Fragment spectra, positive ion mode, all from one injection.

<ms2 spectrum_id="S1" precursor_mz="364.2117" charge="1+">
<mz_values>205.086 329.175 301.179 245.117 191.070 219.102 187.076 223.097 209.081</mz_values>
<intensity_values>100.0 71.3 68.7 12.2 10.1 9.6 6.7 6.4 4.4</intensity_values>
<assignment>"C12H13O3+" "C20H25O4+" "C19H25O3+" "C15H17O3+" "C11H11O3+" "C13H15O3+" "C12H11O2+" "C12H15O4+" "C11H13O4+"</assignment>
</ms2>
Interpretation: The ion is C20H30NO5+. Class: Prenol lipids. Estimated probability 1.00. Observed at 274 s.

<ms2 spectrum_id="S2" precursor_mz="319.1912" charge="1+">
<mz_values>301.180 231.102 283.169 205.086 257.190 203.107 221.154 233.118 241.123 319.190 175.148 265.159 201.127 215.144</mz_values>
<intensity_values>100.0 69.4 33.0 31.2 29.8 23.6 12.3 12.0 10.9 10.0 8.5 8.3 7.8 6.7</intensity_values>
<assignment>"C19H25O3+" "C14H15O3+" "C19H23O2+" "C12H13O3+" "C18H25O+" "C13H15O2+" "C14H21O2+" "C14H17O3+" "C16H17O2+" "precursor" "C13H19+" "C19H21O+" "C14H17O+" "C15H19O+"</assignment>
</ms2>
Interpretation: The ion is C19H27O4+. Estimated probability 1.00. Observed at 274 s.

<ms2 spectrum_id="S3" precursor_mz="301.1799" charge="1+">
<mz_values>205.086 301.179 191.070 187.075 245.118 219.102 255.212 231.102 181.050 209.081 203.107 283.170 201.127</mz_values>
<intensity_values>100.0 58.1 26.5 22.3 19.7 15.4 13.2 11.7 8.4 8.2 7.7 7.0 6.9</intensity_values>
<assignment>"C12H13O3+" "precursor" "C11H11O3+" "C12H11O2+" "C15H17O3+" "C13H15O3+" "" "C14H15O3+" "" "" "C13H15O2+" "C19H23O2+" "C14H17O+"</assignment>
</ms2>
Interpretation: The ion is C19H25O3+. Estimated probability 1.00. May be an in-source fragment of S1. Observed at 275 s.

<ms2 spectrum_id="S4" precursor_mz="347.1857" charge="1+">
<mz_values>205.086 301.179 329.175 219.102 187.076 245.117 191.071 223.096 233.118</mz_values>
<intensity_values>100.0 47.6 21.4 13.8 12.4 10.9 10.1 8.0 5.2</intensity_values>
<assignment>"C12H13O3+" "C19H25O3+" "C20H25O4+" "C13H15O3+" "C12H11O2+" "C15H17O3+" "C11H11O3+" "C12H15O4+" "C14H17O3+"</assignment>
</ms2>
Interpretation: Likely formula C20H26O5 ([M+H]+, ion C20H27O5+). Class: Prenol lipids. Estimated probability 0.78. Observed at 275 s.
Candidates for C20H26O5 [M+H]+, with the chance of each: 0.17 CC(=CCCC(C)C1CCC(C)c2c(O)cc(C(=O)O)cc21)C(=O)O (in silico) | 0.03 CC(C)=CCCC(C(=O)O)C1CCC(C)c2c(O)cc(C(=O)O)cc21 (in silico) | 0.80 other

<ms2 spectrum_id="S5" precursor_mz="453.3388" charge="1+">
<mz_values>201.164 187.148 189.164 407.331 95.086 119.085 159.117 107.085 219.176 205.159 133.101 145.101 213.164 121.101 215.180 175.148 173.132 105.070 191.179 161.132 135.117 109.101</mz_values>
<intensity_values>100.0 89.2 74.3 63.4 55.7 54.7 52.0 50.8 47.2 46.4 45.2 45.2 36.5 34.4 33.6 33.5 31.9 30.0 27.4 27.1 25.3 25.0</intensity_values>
<assignment>"C15H21+" "C14H19+" "C14H21+" "C29H43O+" "C7H11+" "C9H11+" "C12H15+" "C8H11+" "" "C14H21O+" "C10H13+" "C11H13+" "C16H21+" "C9H13+" "C16H23+" "C13H19+" "C13H17+" "C8H9+" "C14H23+" "C12H17+" "C10H15+" "C8H13+"</assignment>
</ms2>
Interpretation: The ion is C30H45O3+. Class: Prenol lipids. Estimated probability 1.00. Observed at 276 s.

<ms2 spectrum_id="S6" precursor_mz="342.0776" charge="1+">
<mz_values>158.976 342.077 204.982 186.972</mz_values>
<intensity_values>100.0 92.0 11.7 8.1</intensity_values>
<assignment>"C7H5Cl2+" "precursor" "C8H7Cl2O2+" "C8H5Cl2O+"</assignment>
</ms2>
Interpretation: C15H17Cl2N3O2, seen as [M+H]+; assigned to Propiconazole, CCCC1COC(Cn2cncn2)(c2ccc(Cl)cc2Cl)O1. Class: Benzene and substituted derivatives. Estimated probability 0.95. Observed at 300 s.
Candidates for C15H17Cl2N3O2 [M+H]+, with the chance of each: 0.95 Propiconazole, CCCC1COC(Cn2cncn2)(c2ccc(Cl)cc2Cl)O1 | 0.05 other

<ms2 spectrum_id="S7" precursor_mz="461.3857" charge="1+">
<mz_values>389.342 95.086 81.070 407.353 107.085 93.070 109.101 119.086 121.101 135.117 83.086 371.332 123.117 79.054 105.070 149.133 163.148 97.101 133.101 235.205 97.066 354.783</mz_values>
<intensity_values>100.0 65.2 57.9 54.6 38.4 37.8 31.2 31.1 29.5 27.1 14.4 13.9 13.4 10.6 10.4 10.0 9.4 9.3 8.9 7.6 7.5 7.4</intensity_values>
<assignment>"C26H45O2+" "C7H11+" "C6H9+" "C26H47O3+" "C8H11+" "C7H9+" "C8H13+" "C9H11+" "C9H13+" "C10H15+" "C6H11+" "C26H43O+" "C9H15+" "C6H7+" "C8H9+" "C11H17+" "C12H19+" "C7H13+" "C10H13+" "C16H27O+" "C6H9O+" ""</assignment>
</ms2>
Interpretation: Likely formula C26H52O6 ([M+H]+, ion C26H53O6+). Estimated probability 0.91. Observed at 302 s.
Candidates for C26H52O6 [M+H]+, with the chance of each: 0.11 2,16,17,21-tetrahydroxyhexacosanoic acid, CCCCCC(O)CCCC(O)C(O)CCCCCCCCCCCCCC(O)C(=O)O | 0.03 [1,2,2,3,3-pentakis(hydroxymethyl)cycloicosyl]methanol, OCC1(CO)CCCCCCCCCCCCCCCCCC(CO)(CO)C1(CO)CO | 0.86 other

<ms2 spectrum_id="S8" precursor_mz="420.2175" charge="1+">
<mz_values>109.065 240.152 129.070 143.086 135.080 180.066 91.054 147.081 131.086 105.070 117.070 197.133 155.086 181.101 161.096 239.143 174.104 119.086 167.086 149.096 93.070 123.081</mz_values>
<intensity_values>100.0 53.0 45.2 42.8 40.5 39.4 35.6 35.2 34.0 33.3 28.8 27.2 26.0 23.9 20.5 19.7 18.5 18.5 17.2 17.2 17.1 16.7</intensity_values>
<assignment>"C7H9O+" "C17H20O+•" "C10H9+" "C11H11+" "C9H11O+" "C9H10NO3+" "C7H7+" "C10H11O+" "C10H11+" "C8H9+" "C9H9+" "C15H17+" "C12H11+" "C14H13+" "C11H13O+" "C17H19O+" "C12H14O+•" "C9H11+" "C13H11+" "C10H13O+" "C7H9+" "C8H11O+"</assignment>
</ms2>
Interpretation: Best ion formula, uncertain: C26H30NO4+. Estimated probability 0.56. Observed at 303 s.

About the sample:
Species: Cucumis melo
Acquired on: Q Exactive
Study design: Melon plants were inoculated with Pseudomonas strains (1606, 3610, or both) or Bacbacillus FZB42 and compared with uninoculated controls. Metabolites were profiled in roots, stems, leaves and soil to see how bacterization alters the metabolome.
Treatment: Bacillus FZB42
Material: root
Data set: bacterized plants
